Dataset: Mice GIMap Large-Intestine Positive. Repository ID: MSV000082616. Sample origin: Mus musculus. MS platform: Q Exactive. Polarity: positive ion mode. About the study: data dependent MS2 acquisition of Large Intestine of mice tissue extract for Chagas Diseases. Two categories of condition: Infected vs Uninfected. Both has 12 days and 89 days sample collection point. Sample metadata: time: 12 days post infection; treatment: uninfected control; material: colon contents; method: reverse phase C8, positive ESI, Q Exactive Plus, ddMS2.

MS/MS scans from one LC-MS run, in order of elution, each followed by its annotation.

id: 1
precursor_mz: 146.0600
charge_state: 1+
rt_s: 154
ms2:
  146.060: 100  # C9H8NO+ precursor
  128.070: 1
  128.049: 21  # C9H6N+ (H2O lost)
  118.065: 18  # C8H8N+ (CO lost)
  117.057: 1
  100.076: 1
  91.054: 4  # C7H7+ (C2HNO lost)
ID: The ion is C9H8NO+. (p = 1.00)

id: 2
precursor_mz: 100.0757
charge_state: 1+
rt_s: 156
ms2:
  100.076: 86  # C5H10NO+ precursor
  83.049: 63  # C5H7O+ (NH3 lost)
  82.065: 3
  72.081: 5  # C4H10N+ (CO lost)
  57.070: 64  # C4H9+ (HNCO lost)
  56.050: 2
  55.055: 100  # C4H7+ (CH3NO lost)
  53.039: 3
ID: The ion is C5H10NO+. (p = 1.00)

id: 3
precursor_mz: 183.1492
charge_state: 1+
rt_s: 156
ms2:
  156.138: 6  # C9H18NO+ (HCN lost)
  100.076: 90  # C5H10NO+ (C5H9N lost)
  84.081: 4
  83.049: 12  # C5H7O+
  72.081: 100  # C4H10N+
  57.070: 42  # C4H9+
  55.055: 8  # C4H7+
ID: The ion is C10H19N2O+. (p = 1.00)

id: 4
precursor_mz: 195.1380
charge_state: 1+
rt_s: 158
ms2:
  177.127: 11  # C12H17O+ (H2O lost)
  177.055: 77
  149.133: 14  # C11H17+ (CH2O2 lost)
  149.060: 14
  145.028: 49
  139.075: 13  # C8H11O2+ (C4H8 lost)
  135.117: 100  # C10H15+ (C2H4O2 lost)
  133.101: 12  # C10H13+ (C2H6O2 lost)
  125.060: 23  # C7H9O2+ (C5H10 lost)
  117.033: 27
  107.086: 33  # C8H11+ (C4H8O2 lost)
  107.049: 14  # C7H7O+ (C5H12O lost)
  97.065: 14  # C6H9O+ (C6H10O lost)
  95.086: 12  # C7H11+
  93.070: 83  # C7H9+
  91.054: 16  # C7H7+
  89.039: 11  # C7H5+
  83.049: 26  # C5H7O+
  81.070: 25  # C6H9+
  79.054: 99  # C6H7+
  67.054: 18  # C5H7+
  57.070: 16  # C4H9+
ID: The ion is C12H19O2+. (p = 1.00)

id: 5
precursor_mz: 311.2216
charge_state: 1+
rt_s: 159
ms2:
  293.211: 100  # C18H29O3+ (H2O lost)
  275.200: 56  # C18H27O2+ (2 H2O lost)
  156.077: 58
  156.011: 39
  153.091: 10  # C9H13O2+
  133.101: 14  # C10H13+
  121.101: 22  # C9H13+
  119.086: 13  # C9H11+
  109.101: 21  # C8H13+
  108.044: 48
  107.085: 18  # C8H11+
  105.070: 13  # C8H9+
  95.086: 38  # C7H11+
  93.070: 32  # C7H9+
  92.049: 23
  91.054: 18  # C7H7+
  83.086: 12  # C6H11+
  81.070: 54  # C6H9+
  79.054: 26  # C6H7+
  69.070: 20  # C5H9+
  67.054: 43  # C5H7+
  55.055: 23  # C4H7+
ID: The ion is C18H31O4+. (p = 1.00)

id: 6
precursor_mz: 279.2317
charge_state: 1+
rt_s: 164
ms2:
  279.232: 67  # C18H31O2+ precursor
  261.222: 10  # C18H29O+ (H2O lost)
  195.151: 8
  173.132: 7
  149.132: 7  # C11H17+
  149.023: 9
  137.133: 12  # C10H17+
  135.117: 8  # C10H15+
  123.117: 15  # C9H15+
  121.101: 12  # C9H13+
  120.081: 9
  109.101: 29  # C8H13+
  107.086: 15  # C8H11+
  95.086: 81  # C7H11+
  93.070: 20  # C7H9+
  91.054: 9  # C7H7+
  83.086: 8  # C6H11+
  81.070: 100  # C6H9+
  79.054: 17  # C6H7+
  69.070: 15  # C5H9+
  67.054: 93  # C5H7+
  55.055: 13  # C4H7+
ID: The ion is C18H31O2+. Likely class: Fatty Acyls. Possibly formed in the source. (p = 1.00)

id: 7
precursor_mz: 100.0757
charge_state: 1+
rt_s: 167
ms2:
  100.076: 100  # C5H10NO+ precursor
  83.049: 18  # C5H7O+ (NH3 lost)
  83.013: 1
  82.065: 4  # C5H8N+ (H2O lost)
  72.081: 4  # C4H10N+ (CO lost)
  72.044: 1
  58.029: 1
  57.070: 18  # C4H9+ (HNCO lost)
  56.050: 12  # C3H6N+ (C2H4O lost)
  55.055: 29  # C4H7+ (CH3NO lost)
  55.018: 1
  53.039: 1
  53.003: 1
ID: The ion is C5H10NO+. (p = 1.00)

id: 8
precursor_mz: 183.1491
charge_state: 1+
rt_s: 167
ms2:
  165.054: 4
  156.138: 5  # C9H18NO+ (HCN lost)
  141.959: 2
  137.133: 2
  137.060: 5
  123.044: 4
  113.964: 9
  100.076: 93  # C5H10NO+ (C5H9N lost)
  95.085: 3
  84.081: 3
  83.049: 11  # C5H7O+
  81.070: 3
  72.937: 2
  72.081: 100  # C4H10N+
  57.070: 42  # C4H9+
  55.055: 9  # C4H7+
ID: The ion is C10H19N2O+. (p = 1.00)

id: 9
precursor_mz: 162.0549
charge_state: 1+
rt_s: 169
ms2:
  162.055: 100  # C9H8NO2+ precursor
  144.081: 1
  144.065: 1
  144.044: 10  # C9H6NO+ (H2O lost)
  134.060: 9  # C8H8NO+ (CO lost)
  130.050: 1
  116.071: 2
  116.049: 11  # C8H6N+ (CH2O2 lost)
  107.049: 1  # C7H7O+ (C2HNO lost)
  106.065: 1  # C7H8N+ (C2O2 lost)
  91.054: 1  # C7H7+ (C2HNO2 lost)
  89.038: 1  # C7H5+ (C2H3NO2 lost)
  84.044: 3
  79.054: 1  # C6H7+ (C3HNO2 lost)
  56.050: 1
ID: Ion C9H8NO2+, likely [M+H]+ of C9H7NO2; structure open. Likely class: Quinolines and derivatives. (p = 0.94).
Chance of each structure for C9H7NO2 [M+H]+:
- Quinoline-4,8-diol, Oc1ccnc2c(O)cccc12: 0.06
- quinoline-2,6-diol, Oc1ccc2nc(O)ccc2c1: 0.05
- 1,5-isoquinolinediol, O=c1[nH]ccc2c(O)cccc12: 0.04
- 4,6-Dihydroxyquinoline, O=c1cc[nH]c2ccc(O)cc12: 0.04
- not listed: 0.81

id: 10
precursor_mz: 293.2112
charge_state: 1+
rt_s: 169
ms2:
  293.211: 100  # C18H29O3+ precursor
  275.201: 57  # C18H27O2+ (H2O lost)
  177.128: 14  # C12H17O+
  163.112: 15  # C11H15O+
  151.112: 59  # C10H15O+
  133.101: 15  # C10H13+
  119.086: 18  # C9H11+
  109.101: 13  # C8H13+
  107.086: 24  # C8H11+
  107.049: 13  # C7H7O+
  105.070: 25  # C8H9+
  95.086: 36  # C7H11+
  95.049: 43  # C6H7O+
  93.070: 31  # C7H9+
  91.054: 26  # C7H7+
  81.070: 51  # C6H9+
  81.034: 16  # C5H5O+
  79.054: 30  # C6H7+
  71.086: 14  # C5H11+
  69.070: 17  # C5H9+
  67.054: 41  # C5H7+
  55.055: 25  # C4H7+
ID: The ion is C18H29O3+. (p = 1.00)

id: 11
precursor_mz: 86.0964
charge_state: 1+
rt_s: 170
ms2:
  86.096: 100  # C5H12N+ precursor
  69.070: 23  # C5H9+ (NH3 lost)
  69.034: 12
  68.050: 2
  58.065: 5  # C3H8N+ (C2H4 lost)
  57.058: 5
  56.050: 1
  53.003: 2
ID: The ion is C5H12N+. Possibly formed in the source. (p = 1.00)

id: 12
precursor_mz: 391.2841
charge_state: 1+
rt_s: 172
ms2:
  373.274: 56  # C24H37O3+ (H2O lost)
  355.263: 92  # C24H35O2+ (2 H2O lost)
  337.252: 28  # C24H33O+ (3 H2O lost)
  309.258: 100  # C23H33+ (CH6O4 lost)
  215.180: 14  # C16H23+
  213.164: 14  # C16H21+
  201.164: 14  # C15H21+
  199.148: 20  # C15H19+
  159.117: 18  # C12H15+
  149.133: 21  # C11H17+
  149.023: 31
  147.117: 17  # C11H15+
  145.101: 71  # C11H13+
  133.101: 15  # C10H13+
  121.101: 13  # C9H13+
  119.086: 19  # C9H11+
  109.101: 14  # C8H13+
  107.086: 24  # C8H11+
  105.070: 21  # C8H9+
  95.086: 19  # C7H11+
  93.070: 17  # C7H9+
  81.070: 22  # C6H9+
ID: Neutral formula C24H38O4 ([M+H]+); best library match 12-Ketolithocholic acid, SMILES CC(CCC(=O)O)C1CCC2C3CCC4CC(O)CCC4(C)C3CC(=O)C12C. (Lipids and lipid-like molecules > Steroids and steroid derivatives)

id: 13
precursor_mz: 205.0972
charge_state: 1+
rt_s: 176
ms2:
  205.098: 3  # C11H13N2O2+ precursor
  190.099: 3
  188.071: 100  # C11H10NO2+ (NH3 lost)
  187.148: 3
  170.060: 7  # C11H8NO+ (H2O + NH3 lost)
  159.117: 3
  159.092: 10  # C10H11N2+ tryptophan immonium
  149.096: 2
  146.060: 88  # C9H8NO+ (C2H5NO lost)
  145.101: 4
  144.081: 18  # C10H10N+ (CH3NO2 lost)
  143.073: 5
  142.065: 4  # C10H8N+ (CH5NO2 lost)
  132.081: 10  # C9H10N+ from *Cc1c[nH]c2ccccc12
  130.065: 3  # C9H8N+ indolylmethyl (quinolinium)
  121.101: 3
  118.065: 34  # C8H8N+ from *c1c[nH]c2ccccc12
  117.070: 3  # C9H9+ (C2H4N2O2 lost)
  107.086: 4
  93.070: 3
  91.054: 3  # C7H7+
  81.070: 2
ID: C11H12N2O2, seen as [M+H]+. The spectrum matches Tryptophan, c1ccc2[nH]cc(CC(N)C(=O)O)c2c1 (MSI level 2). Class: Organoheterocyclic compounds > Indoles and derivatives.

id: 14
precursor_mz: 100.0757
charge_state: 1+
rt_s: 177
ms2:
  100.076: 100  # C5H10NO+ precursor
  83.085: 1
  83.049: 10  # C5H7O+ (NH3 lost)
  83.013: 1
  82.065: 4  # C5H8N+ (H2O lost)
  82.029: 1
  72.081: 4  # C4H10N+ (CO lost)
  72.044: 2  # C3H6NO+ (C2H4 lost)
  58.029: 1  # C2H4NO+ (C3H6 lost)
  57.070: 10  # C4H9+ (HNCO lost)
  57.034: 1
  56.050: 16  # C3H6N+ (C2H4O lost)
  55.055: 16  # C4H7+ (CH3NO lost)
  55.018: 1  # C3H3O+ (C2H7N lost)
ID: The ion is C5H10NO+. (p = 1.00)

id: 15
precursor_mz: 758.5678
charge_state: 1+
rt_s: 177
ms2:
  184.073: 100  # C5H15NO4P+
  125.000: 24  # C2H6O4P+
  104.107: 2
  98.984: 4  # H4O4P+
  86.096: 33  # C5H12N+
  71.073: 4
  60.081: 7  # C3H10N+
ID: [M+H]+ of PC 34:2, C42H80NO8P (rule-based lipid annotation).

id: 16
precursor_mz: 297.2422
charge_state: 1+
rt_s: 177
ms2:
  297.243: 18  # C18H33O3+ precursor
  279.232: 70  # C18H31O2+ (H2O lost)
  261.221: 24  # C18H29O+ (2 H2O lost)
  147.117: 14  # C11H15+
  135.117: 17  # C10H15+
  133.101: 13  # C10H13+
  123.117: 19  # C9H15+
  121.101: 27  # C9H13+
  119.085: 13  # C9H11+
  109.101: 42  # C8H13+
  107.085: 23  # C8H11+
  105.070: 14  # C8H9+
  95.085: 89  # C7H11+
  93.070: 32  # C7H9+
  91.054: 15  # C7H7+
  83.085: 18  # C6H11+
  81.070: 100  # C6H9+
  79.054: 26  # C6H7+
  71.049: 12  # C4H7O+
  69.070: 32  # C5H9+
  67.054: 75  # C5H7+
  55.055: 25  # C4H7+
ID: The ion is C18H33O3+. (p = 1.00)

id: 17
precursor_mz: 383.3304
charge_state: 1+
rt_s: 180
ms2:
  383.331: 94  # C27H43O+ precursor
  365.320: 66  # C27H41+ (H2O lost)
  161.132: 26  # C12H17+
  159.117: 39  # C12H15+
  157.101: 33  # C12H13+
  147.117: 35  # C11H15+
  145.101: 41  # C11H13+
  135.117: 22  # C10H15+
  133.101: 36  # C10H13+
  131.086: 23  # C10H11+
  121.101: 26  # C9H13+
  119.086: 28  # C9H11+
  109.101: 45  # C8H13+
  107.086: 41  # C8H11+
  105.070: 44  # C8H9+
  95.086: 54  # C7H11+
  93.070: 38  # C7H9+
  91.054: 24  # C7H7+
  81.070: 100  # C6H9+
  79.054: 20  # C6H7+
  69.070: 50  # C5H9+
  67.054: 27  # C5H7+
ID: The ion is C27H43O+. Likely class: Steroids and steroid derivatives. (p = 1.00)

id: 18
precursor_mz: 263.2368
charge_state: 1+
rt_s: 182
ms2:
  263.237: 100  # C18H31O+ precursor
  245.226: 35  # C18H29+ (H2O lost)
  149.132: 12  # C11H17+
  135.117: 13  # C10H15+
  133.101: 14  # C10H13+
  123.117: 12  # C9H15+
  121.101: 18  # C9H13+
  120.081: 11
  119.085: 11  # C9H11+
  116.071: 10
  109.101: 34  # C8H13+
  107.085: 15  # C8H11+
  105.070: 12  # C8H9+
  95.086: 68  # C7H11+
  93.070: 21  # C7H9+
  91.054: 13  # C7H7+
  83.086: 10  # C6H11+
  81.070: 72  # C6H9+
  79.054: 15  # C6H7+
  69.070: 12  # C5H9+
  67.054: 54  # C5H7+
  55.055: 11  # C4H7+
ID: Level 4: C18H31O+.

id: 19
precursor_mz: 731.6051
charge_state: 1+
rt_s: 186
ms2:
  184.073: 100  # C5H15NO4P+
  125.000: 22  # C2H6O4P+
  104.107: 3
  98.984: 4
  86.096: 31  # C5H12N+
  71.073: 3
  60.081: 6  # C3H10N+
  59.049: 2
ID: sphingomyelin; SM 36:1;O2; C41H83N2O6P; [M+H]+.

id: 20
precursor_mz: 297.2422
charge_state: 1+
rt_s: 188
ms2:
  297.243: 17  # C18H33O3+ precursor
  279.232: 100  # C18H31O2+ (H2O lost)
  261.222: 26  # C18H29O+ (2 H2O lost)
  243.211: 15  # C18H27+ (3 H2O lost)
  147.117: 34  # C11H15+
  135.117: 17  # C10H15+
  121.101: 19  # C9H13+
  109.101: 29  # C8H13+
  107.086: 23  # C8H11+
  105.070: 14  # C8H9+
  99.081: 38  # C6H11O+
  97.101: 16  # C7H13+
  95.086: 56  # C7H11+
  93.070: 27  # C7H9+
  91.054: 14  # C7H7+
  83.086: 20  # C6H11+
  81.070: 74  # C6H9+
  79.054: 23  # C6H7+
  71.086: 74  # C5H11+
  69.070: 27  # C5H9+
  67.054: 56  # C5H7+
  55.055: 29  # C4H7+
ID: The ion is C18H33O3+. (p = 1.00)
